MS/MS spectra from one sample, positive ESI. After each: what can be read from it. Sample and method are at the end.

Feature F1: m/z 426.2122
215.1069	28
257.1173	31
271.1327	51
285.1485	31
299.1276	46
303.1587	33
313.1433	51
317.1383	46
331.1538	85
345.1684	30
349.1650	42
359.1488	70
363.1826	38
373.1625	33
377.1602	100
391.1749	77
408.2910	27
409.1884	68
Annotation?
Ion C21H32NO8+, likely [M+NH4]+ of C21H28O8; structure open. Retention 7.6 min.
Peak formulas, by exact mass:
- m/z 391.1749 C21H27O7+ (H2O + NH3 lost)
- m/z 377.1602 C20H25O7+ (CH7NO lost)
- m/z 359.1488 C20H23O6+ (CH9NO2 lost)
- m/z 349.1650 C19H25O6+ (C2H7NO2 lost)
- m/z 331.1538 C19H23O5+ (C2H9NO3 lost)
- m/z 317.1383 C18H21O5+
- m/z 313.1433 C19H21O4+
- m/z 303.1587 C18H23O4+
- m/z 299.1276 C18H19O4+
- m/z 285.1485 C18H21O3+
- m/z 215.1069 C14H15O2+

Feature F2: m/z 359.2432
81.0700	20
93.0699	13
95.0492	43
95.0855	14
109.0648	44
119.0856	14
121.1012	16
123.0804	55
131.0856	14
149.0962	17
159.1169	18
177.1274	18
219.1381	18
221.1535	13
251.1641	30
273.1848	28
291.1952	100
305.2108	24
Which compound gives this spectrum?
Ion C19H35O6+, likely [M+H]+ of C19H34O6; structure open. Class: Fatty Acyls. Retention 7.6 min.
Peak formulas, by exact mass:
- m/z 305.2108 C19H29O3+ (3 H2O lost)
- m/z 291.1952 C18H27O3+ (CH8O3 lost)
- m/z 273.1848 C18H25O2+ (CH10O4 lost)
- m/z 177.1274 C12H17O+
- m/z 159.1169 C12H15+
- m/z 149.0962 C10H13O+
- m/z 131.0856 C10H11+
- m/z 123.0804 C8H11O+
- m/z 121.1012 C9H13+
- m/z 119.0856 C9H11+
- m/z 109.0648 C7H9O+
- m/z 95.0855 C7H11+
- m/z 95.0492 C6H7O+
- m/z 93.0699 C7H9+
- m/z 81.0700 C6H9+

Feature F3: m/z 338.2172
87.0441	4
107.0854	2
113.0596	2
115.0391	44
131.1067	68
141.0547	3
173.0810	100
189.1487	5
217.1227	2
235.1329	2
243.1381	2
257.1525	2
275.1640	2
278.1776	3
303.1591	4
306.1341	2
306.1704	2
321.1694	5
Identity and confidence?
Ion C15H32NO7+, likely [M+NH4]+ of C15H28O7; structure open. Retention 7.8 min.
Peak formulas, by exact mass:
- m/z 189.1487 C10H21O3+
- m/z 173.0810 C8H13O4+
- m/z 131.1067 C7H15O2+
- m/z 115.0391 C5H7O3+
- m/z 87.0441 C4H7O2+

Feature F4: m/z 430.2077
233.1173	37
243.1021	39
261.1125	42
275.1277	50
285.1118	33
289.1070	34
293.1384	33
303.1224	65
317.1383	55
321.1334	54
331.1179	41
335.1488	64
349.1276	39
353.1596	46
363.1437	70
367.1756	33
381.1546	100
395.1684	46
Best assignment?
Ion C20H32NO9+, likely [M+NH4]+ of C20H28O9; structure open. Retention 7.6 min.
Peak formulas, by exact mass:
- m/z 381.1546 C19H25O8+ (CH7NO lost)
- m/z 367.1756 C19H27O7+ (CH5NO2 lost)
- m/z 363.1437 C19H23O7+ (CH9NO2 lost)
- m/z 353.1596 C18H25O7+ (C2H7NO2 lost)
- m/z 349.1276 C18H21O7+ (C2H11NO2 lost)
- m/z 335.1488 C18H23O6+ (C2H9NO3 lost)
- m/z 331.1179 C18H19O6+ (C2H13NO3 lost)
- m/z 321.1334 C17H21O6+
- m/z 317.1383 C18H21O5+
- m/z 303.1224 C17H19O5+
- m/z 293.1384 C16H21O5+
- m/z 285.1118 C17H17O4+
- m/z 233.1173 C14H17O3+

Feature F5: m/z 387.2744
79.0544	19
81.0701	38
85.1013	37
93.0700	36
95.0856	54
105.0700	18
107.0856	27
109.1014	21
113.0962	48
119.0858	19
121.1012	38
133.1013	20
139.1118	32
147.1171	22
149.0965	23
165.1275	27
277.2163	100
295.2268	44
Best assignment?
The ion is C21H39O6+. Retention 7.5 min.
Peak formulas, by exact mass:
- m/z 295.2268 C18H31O3+ (C3H8O3 lost)
- m/z 277.2163 C18H29O2+
- m/z 165.1275 C11H17O+
- m/z 149.0965 C10H13O+
- m/z 147.1171 C11H15+
- m/z 139.1118 C9H15O+
- m/z 133.1013 C10H13+
- m/z 121.1012 C9H13+
- m/z 119.0858 C9H11+
- m/z 113.0962 C7H13O+
- m/z 109.1014 C8H13+
- m/z 107.0856 C8H11+
- m/z 105.0700 C8H9+
- m/z 95.0856 C7H11+
- m/z 93.0700 C7H9+
- m/z 85.1013 C6H13+
- m/z 81.0701 C6H9+
- m/z 79.0544 C6H7+

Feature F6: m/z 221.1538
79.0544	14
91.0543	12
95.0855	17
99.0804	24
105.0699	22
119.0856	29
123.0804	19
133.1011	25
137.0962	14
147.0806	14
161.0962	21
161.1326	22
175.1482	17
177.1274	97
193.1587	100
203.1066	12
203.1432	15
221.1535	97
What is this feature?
The ion is C14H21O2+. Retention 7.6 min.
Peak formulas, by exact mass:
- m/z 221.1535 precursor
- m/z 203.1432 C14H19O+ (H2O lost)
- m/z 193.1587 C13H21O+ (CO lost)
- m/z 177.1274 C12H17O+ (C2H4O lost)
- m/z 175.1482 C13H19+ (CH2O2 lost)
- m/z 161.1326 C12H17+ (C2H4O2 lost)
- m/z 161.0962 C11H13O+ (C3H8O lost)
- m/z 147.0806 C10H11O+ (C4H10O lost)
- m/z 137.0962 C9H13O+ (C5H8O lost)
- m/z 133.1011 C10H13+ (C4H8O2 lost)
- m/z 123.0804 C8H11O+ (C6H10O lost)
- m/z 119.0856 C9H11+
- m/z 105.0699 C8H9+
- m/z 99.0804 C6H11O+
- m/z 95.0855 C7H11+
- m/z 91.0543 C7H7+
- m/z 79.0544 C6H7+

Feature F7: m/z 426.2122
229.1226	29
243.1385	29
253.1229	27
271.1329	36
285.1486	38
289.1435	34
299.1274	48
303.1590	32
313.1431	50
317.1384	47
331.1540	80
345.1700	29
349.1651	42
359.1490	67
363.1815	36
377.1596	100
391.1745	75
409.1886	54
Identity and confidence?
Ion C21H32NO8+, likely [M+NH4]+ of C21H28O8; structure open. Retention 7.7 min.
Peak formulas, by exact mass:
- m/z 391.1745 C21H27O7+ (H2O + NH3 lost)
- m/z 377.1596 C20H25O7+ (CH7NO lost)
- m/z 363.1815 C20H27O6+ (CH5NO2 lost)
- m/z 359.1490 C20H23O6+ (CH9NO2 lost)
- m/z 349.1651 C19H25O6+ (C2H7NO2 lost)
- m/z 345.1700 C20H25O5+ (CH7NO3 lost)
- m/z 331.1540 C19H23O5+ (C2H9NO3 lost)
- m/z 317.1384 C18H21O5+
- m/z 313.1431 C19H21O4+
- m/z 303.1590 C18H23O4+
- m/z 299.1274 C18H19O4+
- m/z 289.1435 C17H21O4+
- m/z 285.1486 C18H21O3+
- m/z 243.1385 C16H19O2+
- m/z 229.1226 C15H17O2+

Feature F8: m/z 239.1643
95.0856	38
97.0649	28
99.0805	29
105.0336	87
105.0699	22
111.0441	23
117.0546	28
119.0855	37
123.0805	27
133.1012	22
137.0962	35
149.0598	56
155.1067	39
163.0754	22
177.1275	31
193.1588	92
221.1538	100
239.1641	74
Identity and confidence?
The ion is C14H23O3+. Retention 7.6 min.
Peak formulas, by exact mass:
- m/z 239.1641 precursor
- m/z 221.1538 C14H21O2+ (H2O lost)
- m/z 193.1588 C13H21O+ (CH2O2 lost)
- m/z 177.1275 C12H17O+ (C2H6O2 lost)
- m/z 155.1067 C9H15O2+ (C5H8O lost)
- m/z 137.0962 C9H13O+
- m/z 133.1012 C10H13+
- m/z 123.0805 C8H11O+
- m/z 119.0855 C9H11+
- m/z 117.0546 C5H9O3+
- m/z 111.0441 C6H7O2+
- m/z 105.0699 C8H9+
- m/z 105.0336 C7H5O+
- m/z 99.0805 C6H11O+
- m/z 97.0649 C6H9O+
- m/z 95.0856 C7H11+

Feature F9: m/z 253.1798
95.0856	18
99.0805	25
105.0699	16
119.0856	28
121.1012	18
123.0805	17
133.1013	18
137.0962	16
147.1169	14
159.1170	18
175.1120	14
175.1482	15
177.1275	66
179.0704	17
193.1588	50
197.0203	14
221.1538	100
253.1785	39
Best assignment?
The ion is C15H25O3+. Retention 7.6 min.
Peak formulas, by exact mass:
- m/z 253.1785 precursor
- m/z 221.1538 C14H21O2+ (CH4O lost)
- m/z 193.1588 C13H21O+ (C2H4O2 lost)
- m/z 177.1275 C12H17O+ (C3H8O2 lost)
- m/z 175.1482 C13H19+ (C2H6O3 lost)
- m/z 175.1120 C12H15O+ (C3H10O2 lost)
- m/z 159.1170 C12H15+ (C3H10O3 lost)
- m/z 147.1169 C11H15+
- m/z 137.0962 C9H13O+
- m/z 133.1013 C10H13+
- m/z 123.0805 C8H11O+
- m/z 121.1012 C9H13+
- m/z 119.0856 C9H11+
- m/z 105.0699 C8H9+
- m/z 99.0805 C6H11O+
- m/z 95.0856 C7H11+

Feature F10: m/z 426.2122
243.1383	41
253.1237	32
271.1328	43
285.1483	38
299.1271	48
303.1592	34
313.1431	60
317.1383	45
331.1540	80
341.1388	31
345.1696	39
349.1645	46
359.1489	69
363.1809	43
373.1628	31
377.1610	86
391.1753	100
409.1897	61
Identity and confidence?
Ion C21H32NO8+, likely [M+NH4]+ of C21H28O8; structure open. Retention 7.5 min.
Peak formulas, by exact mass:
- m/z 391.1753 C21H27O7+ (H2O + NH3 lost)
- m/z 363.1809 C20H27O6+ (CH5NO2 lost)
- m/z 359.1489 C20H23O6+ (CH9NO2 lost)
- m/z 349.1645 C19H25O6+ (C2H7NO2 lost)
- m/z 345.1696 C20H25O5+ (CH7NO3 lost)
- m/z 341.1388 C20H21O5+ (CH11NO3 lost)
- m/z 331.1540 C19H23O5+ (C2H9NO3 lost)
- m/z 317.1383 C18H21O5+
- m/z 313.1431 C19H21O4+
- m/z 303.1592 C18H23O4+
- m/z 299.1271 C18H19O4+
- m/z 285.1483 C18H21O3+
- m/z 243.1383 C16H19O2+

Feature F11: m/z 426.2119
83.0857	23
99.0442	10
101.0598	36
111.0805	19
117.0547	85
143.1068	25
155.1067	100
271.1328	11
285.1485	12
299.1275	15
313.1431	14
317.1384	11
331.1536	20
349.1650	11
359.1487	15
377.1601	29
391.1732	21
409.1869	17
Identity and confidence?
Ion C21H32NO8+, likely [M+NH4]+ of C21H28O8; structure open. Retention 7.9 min.
Peak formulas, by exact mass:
- m/z 409.1869 C21H29O8+ (NH3 lost)
- m/z 377.1601 C20H25O7+ (CH7NO lost)
- m/z 359.1487 C20H23O6+ (CH9NO2 lost)
- m/z 349.1650 C19H25O6+ (C2H7NO2 lost)
- m/z 331.1536 C19H23O5+ (C2H9NO3 lost)
- m/z 317.1384 C18H21O5+
- m/z 313.1431 C19H21O4+
- m/z 299.1275 C18H19O4+
- m/z 285.1485 C18H21O3+
- m/z 155.1067 C9H15O2+
- m/z 143.1068 C8H15O2+
- m/z 117.0547 C5H9O3+
- m/z 111.0805 C7H11O+
- m/z 101.0598 C5H9O2+
- m/z 99.0442 C5H7O2+
- m/z 83.0857 C6H11+

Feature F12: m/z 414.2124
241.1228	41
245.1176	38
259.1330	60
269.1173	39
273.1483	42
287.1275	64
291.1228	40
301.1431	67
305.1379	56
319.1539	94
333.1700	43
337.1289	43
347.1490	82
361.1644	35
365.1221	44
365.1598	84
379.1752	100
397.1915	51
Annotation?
Ion C20H32NO8+, likely [M+NH4]+ of C20H28O8; structure open. Retention 7.3 min.
Peak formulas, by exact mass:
- m/z 379.1752 C20H27O7+ (H2O + NH3 lost)
- m/z 365.1598 C19H25O7+ (CH7NO lost)
- m/z 361.1644 C20H25O6+ (2 H2O + NH3 lost)
- m/z 347.1490 C19H23O6+ (CH9NO2 lost)
- m/z 337.1289 C17H21O7+ (C3H11NO lost)
- m/z 333.1700 C19H25O5+ (CH7NO3 lost)
- m/z 319.1539 C18H23O5+ (C2H9NO3 lost)
- m/z 305.1379 C17H21O5+
- m/z 301.1431 C18H21O4+
- m/z 287.1275 C17H19O4+
- m/z 273.1483 C17H21O3+
- m/z 269.1173 C17H17O3+

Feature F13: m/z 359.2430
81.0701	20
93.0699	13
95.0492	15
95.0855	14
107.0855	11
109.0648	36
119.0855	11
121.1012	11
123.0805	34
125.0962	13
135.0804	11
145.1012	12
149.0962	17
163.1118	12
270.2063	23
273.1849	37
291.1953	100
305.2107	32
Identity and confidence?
Ion C19H35O6+, likely [M+H]+ of C19H34O6; structure open. Class: Fatty Acyls. Retention 7.7 min.
Peak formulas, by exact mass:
- m/z 305.2107 C19H29O3+ (3 H2O lost)
- m/z 291.1953 C18H27O3+ (CH8O3 lost)
- m/z 273.1849 C18H25O2+ (CH10O4 lost)
- m/z 163.1118 C11H15O+
- m/z 149.0962 C10H13O+
- m/z 145.1012 C11H13+
- m/z 135.0804 C9H11O+
- m/z 125.0962 C8H13O+
- m/z 123.0805 C8H11O+
- m/z 121.1012 C9H13+
- m/z 119.0855 C9H11+
- m/z 109.0648 C7H9O+
- m/z 107.0855 C8H11+
- m/z 95.0855 C7H11+
- m/z 95.0492 C6H7O+
- m/z 93.0699 C7H9+
- m/z 81.0701 C6H9+

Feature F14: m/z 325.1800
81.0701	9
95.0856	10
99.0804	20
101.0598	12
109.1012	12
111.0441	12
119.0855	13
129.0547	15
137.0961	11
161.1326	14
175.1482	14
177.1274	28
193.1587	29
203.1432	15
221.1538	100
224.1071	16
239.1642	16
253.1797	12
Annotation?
The ion is C21H25O3+. Retention 7.7 min.
Peak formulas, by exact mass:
- m/z 221.1538 C14H21O2+
- m/z 203.1432 C14H19O+
- m/z 193.1587 C13H21O+
- m/z 177.1274 C12H17O+
- m/z 175.1482 C13H19+
- m/z 161.1326 C12H17+
- m/z 137.0961 C9H13O+
- m/z 129.0547 C6H9O3+
- m/z 119.0855 C9H11+
- m/z 111.0441 C6H7O2+
- m/z 109.1012 C8H13+
- m/z 101.0598 C5H9O2+
- m/z 99.0804 C6H11O+
- m/z 95.0856 C7H11+
- m/z 81.0701 C6H9+

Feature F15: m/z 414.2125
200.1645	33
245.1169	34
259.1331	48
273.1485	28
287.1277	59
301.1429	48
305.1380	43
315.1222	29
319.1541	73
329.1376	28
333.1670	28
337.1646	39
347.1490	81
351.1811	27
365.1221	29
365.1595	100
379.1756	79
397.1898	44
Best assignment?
The ion is C20H32NO8+. Retention 7.7 min.
Peak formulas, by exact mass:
- m/z 379.1756 C20H27O7+ (H2O + NH3 lost)
- m/z 365.1595 C19H25O7+ (CH7NO lost)
- m/z 351.1811 C19H27O6+ (CH5NO2 lost)
- m/z 347.1490 C19H23O6+ (CH9NO2 lost)
- m/z 337.1646 C18H25O6+ (C2H7NO2 lost)
- m/z 329.1376 C19H21O5+ (CH11NO3 lost)
- m/z 319.1541 C18H23O5+ (C2H9NO3 lost)
- m/z 315.1222 C18H19O5+ (C2H13NO3 lost)
- m/z 305.1380 C17H21O5+
- m/z 301.1429 C18H21O4+
- m/z 287.1277 C17H19O4+
- m/z 273.1485 C17H21O3+
- m/z 200.1645 C11H22NO2+

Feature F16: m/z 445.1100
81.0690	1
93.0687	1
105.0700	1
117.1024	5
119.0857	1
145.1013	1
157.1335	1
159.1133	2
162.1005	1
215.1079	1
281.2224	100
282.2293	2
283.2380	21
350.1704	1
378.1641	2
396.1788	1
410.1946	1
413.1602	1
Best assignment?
No annotation. Retention 7.4 min.

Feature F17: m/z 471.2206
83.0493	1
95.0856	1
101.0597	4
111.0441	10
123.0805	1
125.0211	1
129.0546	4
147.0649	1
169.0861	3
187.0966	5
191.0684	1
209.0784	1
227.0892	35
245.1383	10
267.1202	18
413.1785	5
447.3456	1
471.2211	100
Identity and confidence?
Ion C21H36NaO10+, likely [M+Na]+ of C21H36O10; structure open. Retention 7.4 min.
Peak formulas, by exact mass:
- m/z 471.2211 precursor
- m/z 413.1785 C18H30NaO9+ (C3H6O lost)
- m/z 267.1202 C12H20NaO5+
- m/z 245.1383 C12H21O5+
- m/z 227.0892 C9H16NaO5+
- m/z 187.0966 C9H15O4+
- m/z 169.0861 C9H13O3+
- m/z 129.0546 C6H9O3+
- m/z 111.0441 C6H7O2+
- m/z 101.0597 C5H9O2+
- m/z 83.0493 C5H7O+

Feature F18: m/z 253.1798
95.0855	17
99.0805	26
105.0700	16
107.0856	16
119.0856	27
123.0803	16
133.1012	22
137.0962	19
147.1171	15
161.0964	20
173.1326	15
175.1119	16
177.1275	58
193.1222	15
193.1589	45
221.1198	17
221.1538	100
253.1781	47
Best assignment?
Ion C15H25O3+, likely [M+H]+ of C15H24O3; structure open. Retention 7.8 min.
Peak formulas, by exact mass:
- m/z 253.1781 precursor
- m/z 221.1538 C14H21O2+ (CH4O lost)
- m/z 193.1589 C13H21O+ (C2H4O2 lost)
- m/z 193.1222 C12H17O2+ (C3H8O lost)
- m/z 177.1275 C12H17O+ (C3H8O2 lost)
- m/z 175.1119 C12H15O+ (C3H10O2 lost)
- m/z 173.1326 C13H17+ (C2H8O3 lost)
- m/z 147.1171 C11H15+
- m/z 137.0962 C9H13O+
- m/z 133.1012 C10H13+
- m/z 123.0803 C8H11O+
- m/z 119.0856 C9H11+
- m/z 107.0856 C8H11+
- m/z 105.0700 C8H9+
- m/z 99.0805 C6H11O+
- m/z 95.0855 C7H11+

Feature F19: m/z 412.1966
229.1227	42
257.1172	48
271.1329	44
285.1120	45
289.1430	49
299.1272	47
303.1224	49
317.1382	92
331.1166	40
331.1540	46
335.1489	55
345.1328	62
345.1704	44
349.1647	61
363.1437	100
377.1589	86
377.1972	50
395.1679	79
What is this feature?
Ion C20H30NO8+, likely [M+NH4]+ of C20H26O8; structure open. Retention 7.4 min.
Peak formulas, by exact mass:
- m/z 377.1589 C20H25O7+ (H2O + NH3 lost)
- m/z 363.1437 C19H23O7+ (CH7NO lost)
- m/z 349.1647 C19H25O6+ (CH5NO2 lost)
- m/z 345.1328 C19H21O6+ (CH9NO2 lost)
- m/z 335.1489 C18H23O6+ (C2H7NO2 lost)
- m/z 331.1540 C19H23O5+ (CH7NO3 lost)
- m/z 317.1382 C18H21O5+ (C2H9NO3 lost)
- m/z 303.1224 C17H19O5+
- m/z 299.1272 C18H19O4+
- m/z 289.1430 C17H21O4+
- m/z 285.1120 C17H17O4+
- m/z 271.1329 C17H19O3+
- m/z 229.1227 C15H17O2+

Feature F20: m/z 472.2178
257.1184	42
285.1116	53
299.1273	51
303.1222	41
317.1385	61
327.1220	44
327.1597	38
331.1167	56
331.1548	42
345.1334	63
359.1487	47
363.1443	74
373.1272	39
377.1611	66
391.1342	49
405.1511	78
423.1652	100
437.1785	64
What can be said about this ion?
Ion C22H34NO10+, likely [M+NH4]+ of C22H30O10; structure open. Retention 7.6 min.
Peak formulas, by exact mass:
- m/z 423.1652 C21H27O9+ (CH7NO lost)
- m/z 373.1272 C20H21O7+ (C2H13NO3 lost)
- m/z 363.1443 C19H23O7+
- m/z 359.1487 C20H23O6+
- m/z 345.1334 C19H21O6+
- m/z 331.1548 C19H23O5+
- m/z 327.1597 C20H23O4+
- m/z 327.1220 C19H19O5+

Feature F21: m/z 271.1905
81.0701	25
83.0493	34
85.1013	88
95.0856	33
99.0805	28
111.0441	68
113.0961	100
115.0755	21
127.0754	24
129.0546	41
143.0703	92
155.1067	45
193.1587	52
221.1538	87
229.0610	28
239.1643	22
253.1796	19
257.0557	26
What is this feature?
Ion C15H27O4+, likely [M+H]+ of C15H26O4; structure open. Retention 7.6 min.
Peak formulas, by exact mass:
- m/z 253.1796 C15H25O3+ (H2O lost)
- m/z 239.1643 C14H23O3+ (CH4O lost)
- m/z 221.1538 C14H21O2+ (CH6O2 lost)
- m/z 193.1587 C13H21O+ (C2H6O3 lost)
- m/z 155.1067 C9H15O2+
- m/z 143.0703 C7H11O3+
- m/z 129.0546 C6H9O3+
- m/z 127.0754 C7H11O2+
- m/z 115.0755 C6H11O2+
- m/z 113.0961 C7H13O+
- m/z 111.0441 C6H7O2+
- m/z 99.0805 C6H11O+
- m/z 95.0856 C7H11+
- m/z 85.1013 C6H13+
- m/z 83.0493 C5H7O+
- m/z 81.0701 C6H9+

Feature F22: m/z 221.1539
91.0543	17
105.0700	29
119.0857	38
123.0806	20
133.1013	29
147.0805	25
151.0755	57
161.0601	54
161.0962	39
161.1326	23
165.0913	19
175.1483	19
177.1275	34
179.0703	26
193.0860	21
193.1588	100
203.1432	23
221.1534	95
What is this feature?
The ion is C14H21O2+. Retention 7.3 min.
Peak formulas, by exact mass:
- m/z 221.1534 precursor
- m/z 203.1432 C14H19O+ (H2O lost)
- m/z 193.1588 C13H21O+ (CO lost)
- m/z 177.1275 C12H17O+ (C2H4O lost)
- m/z 175.1483 C13H19+ (CH2O2 lost)
- m/z 165.0913 C10H13O2+ (C4H8 lost)
- m/z 161.1326 C12H17+ (C2H4O2 lost)
- m/z 161.0962 C11H13O+ (C3H8O lost)
- m/z 151.0755 C9H11O2+ (C5H10 lost)
- m/z 147.0805 C10H11O+ (C4H10O lost)
- m/z 133.1013 C10H13+ (C4H8O2 lost)
- m/z 123.0806 C8H11O+ (C6H10O lost)
- m/z 119.0857 C9H11+
- m/z 105.0700 C8H9+
- m/z 91.0543 C7H7+

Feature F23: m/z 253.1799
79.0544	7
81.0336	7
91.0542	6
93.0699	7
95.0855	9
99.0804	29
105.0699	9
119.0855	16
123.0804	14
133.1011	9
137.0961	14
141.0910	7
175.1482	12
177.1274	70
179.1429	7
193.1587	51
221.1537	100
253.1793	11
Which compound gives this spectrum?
The ion is C15H25O3+. Retention 7.9 min.
Peak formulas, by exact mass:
- m/z 253.1793 precursor
- m/z 221.1537 C14H21O2+ (CH4O lost)
- m/z 193.1587 C13H21O+ (C2H4O2 lost)
- m/z 179.1429 C12H19O+ (C3H6O2 lost)
- m/z 177.1274 C12H17O+ (C3H8O2 lost)
- m/z 175.1482 C13H19+ (C2H6O3 lost)
- m/z 141.0910 C8H13O2+
- m/z 137.0961 C9H13O+
- m/z 133.1011 C10H13+
- m/z 123.0804 C8H11O+
- m/z 119.0855 C9H11+
- m/z 105.0699 C8H9+
- m/z 99.0804 C6H11O+
- m/z 95.0855 C7H11+
- m/z 93.0699 C7H9+
- m/z 91.0542 C7H7+
- m/z 81.0336 C5H5O+
- m/z 79.0544 C6H7+

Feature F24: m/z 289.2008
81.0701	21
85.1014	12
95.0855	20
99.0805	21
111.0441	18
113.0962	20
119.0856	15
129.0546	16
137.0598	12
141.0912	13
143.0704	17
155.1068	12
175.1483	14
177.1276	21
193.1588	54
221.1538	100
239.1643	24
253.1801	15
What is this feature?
Ion C15H29O5+, likely [M+H]+ of C15H28O5; structure open. Retention 7.7 min.
Peak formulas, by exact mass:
- m/z 253.1801 C15H25O3+ (2 H2O lost)
- m/z 239.1643 C14H23O3+ (CH6O2 lost)
- m/z 221.1538 C14H21O2+ (CH8O3 lost)
- m/z 193.1588 C13H21O+ (C2H8O4 lost)
- m/z 177.1276 C12H17O+
- m/z 175.1483 C13H19+
- m/z 155.1068 C9H15O2+
- m/z 143.0704 C7H11O3+
- m/z 141.0912 C8H13O2+
- m/z 137.0598 C8H9O2+
- m/z 129.0546 C6H9O3+
- m/z 119.0856 C9H11+
- m/z 113.0962 C7H13O+
- m/z 111.0441 C6H7O2+
- m/z 99.0805 C6H11O+
- m/z 95.0855 C7H11+
- m/z 85.1014 C6H13+
- m/z 81.0701 C6H9+

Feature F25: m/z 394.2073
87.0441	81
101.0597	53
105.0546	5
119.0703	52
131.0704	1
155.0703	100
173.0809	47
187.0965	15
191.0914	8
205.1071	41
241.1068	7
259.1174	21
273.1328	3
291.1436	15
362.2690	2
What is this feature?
Ion C17H32NO9+, likely [M+NH4]+ of C17H28O9; structure open. Class: Carboxylic acids and derivatives. Retention 7.5 min.
Peak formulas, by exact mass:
- m/z 291.1436 C13H23O7+
- m/z 259.1174 C12H19O6+
- m/z 205.1071 C9H17O5+
- m/z 191.0914 C8H15O5+
- m/z 187.0965 C9H15O4+
- m/z 173.0809 C8H13O4+
- m/z 155.0703 C8H11O3+
- m/z 119.0703 C5H11O3+
- m/z 105.0546 C4H9O3+
- m/z 101.0597 C5H9O2+
- m/z 87.0441 C4H7O2+
Ranked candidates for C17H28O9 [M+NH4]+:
- COC(=O)CC(C)OC(=O)CC(C)OC(=O)CC(C)OC(=O)CC(C)O (in silico): 18%
- none of these: 82%

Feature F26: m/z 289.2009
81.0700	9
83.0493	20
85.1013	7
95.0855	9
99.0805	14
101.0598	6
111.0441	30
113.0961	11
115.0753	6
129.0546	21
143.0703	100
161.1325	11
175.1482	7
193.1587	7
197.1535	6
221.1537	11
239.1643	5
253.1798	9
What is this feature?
Ion C15H29O5+, likely [M+H]+ of C15H28O5; structure open. Retention 7.6 min.
Peak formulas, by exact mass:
- m/z 253.1798 C15H25O3+ (2 H2O lost)
- m/z 239.1643 C14H23O3+ (CH6O2 lost)
- m/z 221.1537 C14H21O2+ (CH8O3 lost)
- m/z 197.1535 C12H21O2+ (C3H8O3 lost)
- m/z 193.1587 C13H21O+ (C2H8O4 lost)
- m/z 175.1482 C13H19+
- m/z 161.1325 C12H17+
- m/z 143.0703 C7H11O3+
- m/z 129.0546 C6H9O3+
- m/z 115.0753 C6H11O2+
- m/z 113.0961 C7H13O+
- m/z 111.0441 C6H7O2+
- m/z 101.0598 C5H9O2+
- m/z 99.0805 C6H11O+
- m/z 95.0855 C7H11+
- m/z 85.1013 C6H13+
- m/z 83.0493 C5H7O+
- m/z 81.0700 C6H9+

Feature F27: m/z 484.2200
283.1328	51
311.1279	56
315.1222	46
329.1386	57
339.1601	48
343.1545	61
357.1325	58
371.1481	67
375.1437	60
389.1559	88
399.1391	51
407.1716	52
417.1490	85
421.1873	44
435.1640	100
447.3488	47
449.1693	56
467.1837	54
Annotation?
Ion C23H34NO10+, likely [M+NH4]+ of C23H30O10; structure open. Retention 7.5 min.
Peak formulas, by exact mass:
- m/z 435.1640 C22H27O9+ (CH7NO lost)
- m/z 421.1873 C22H29O8+ (CH5NO2 lost)
- m/z 407.1716 C21H27O8+ (C2H7NO2 lost)
- m/z 375.1437 C20H23O7+
- m/z 371.1481 C21H23O6+
- m/z 357.1325 C20H21O6+
- m/z 343.1545 C20H23O5+
- m/z 339.1601 C21H23O4+

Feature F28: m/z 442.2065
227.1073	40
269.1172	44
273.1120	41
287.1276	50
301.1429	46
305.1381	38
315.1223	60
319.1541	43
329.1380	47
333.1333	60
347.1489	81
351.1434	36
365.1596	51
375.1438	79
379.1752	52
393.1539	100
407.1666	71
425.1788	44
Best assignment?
Ion C21H32NO9+, likely [M+NH4]+ of C21H28O9; structure open. Retention 7.4 min.
Peak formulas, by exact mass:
- m/z 393.1539 C20H25O8+ (CH7NO lost)
- m/z 379.1752 C20H27O7+ (CH5NO2 lost)
- m/z 375.1438 C20H23O7+ (CH9NO2 lost)
- m/z 365.1596 C19H25O7+ (C2H7NO2 lost)
- m/z 351.1434 C18H23O7+ (C3H9NO2 lost)
- m/z 347.1489 C19H23O6+ (C2H9NO3 lost)
- m/z 333.1333 C18H21O6+
- m/z 329.1380 C19H21O5+
- m/z 319.1541 C18H23O5+
- m/z 315.1223 C18H19O5+
- m/z 305.1381 C17H21O5+
- m/z 301.1429 C18H21O4+
- m/z 227.1073 C15H15O2+

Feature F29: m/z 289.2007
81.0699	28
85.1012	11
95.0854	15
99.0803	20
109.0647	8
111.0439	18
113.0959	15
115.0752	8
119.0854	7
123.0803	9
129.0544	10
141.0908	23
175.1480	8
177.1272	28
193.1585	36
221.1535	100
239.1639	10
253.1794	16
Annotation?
Ion C15H29O5+, likely [M+H]+ of C15H28O5; structure open. Retention 7.9 min.
Peak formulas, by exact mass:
- m/z 253.1794 C15H25O3+ (2 H2O lost)
- m/z 239.1639 C14H23O3+ (CH6O2 lost)
- m/z 221.1535 C14H21O2+ (CH8O3 lost)
- m/z 193.1585 C13H21O+ (C2H8O4 lost)
- m/z 177.1272 C12H17O+
- m/z 175.1480 C13H19+
- m/z 141.0908 C8H13O2+
- m/z 129.0544 C6H9O3+
- m/z 123.0803 C8H11O+
- m/z 119.0854 C9H11+
- m/z 115.0752 C6H11O2+
- m/z 113.0959 C7H13O+
- m/z 111.0439 C6H7O2+
- m/z 109.0647 C7H9O+
- m/z 99.0803 C6H11O+
- m/z 95.0854 C7H11+
- m/z 85.1012 C6H13+
- m/z 81.0699 C6H9+

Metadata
Source given for the study: environmental samples
Mass spectrometer: Q Exactive
Preparation in this study: Water samples extracted by solid-phase extraction (PPL), analyzed by LC-MS/MS on a Q Exactive, positive-mode data-dependent acquisition.
Setting: coral reef, Moorea
Material: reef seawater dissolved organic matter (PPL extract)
Extract: solid-phase extraction (PPL)
Project: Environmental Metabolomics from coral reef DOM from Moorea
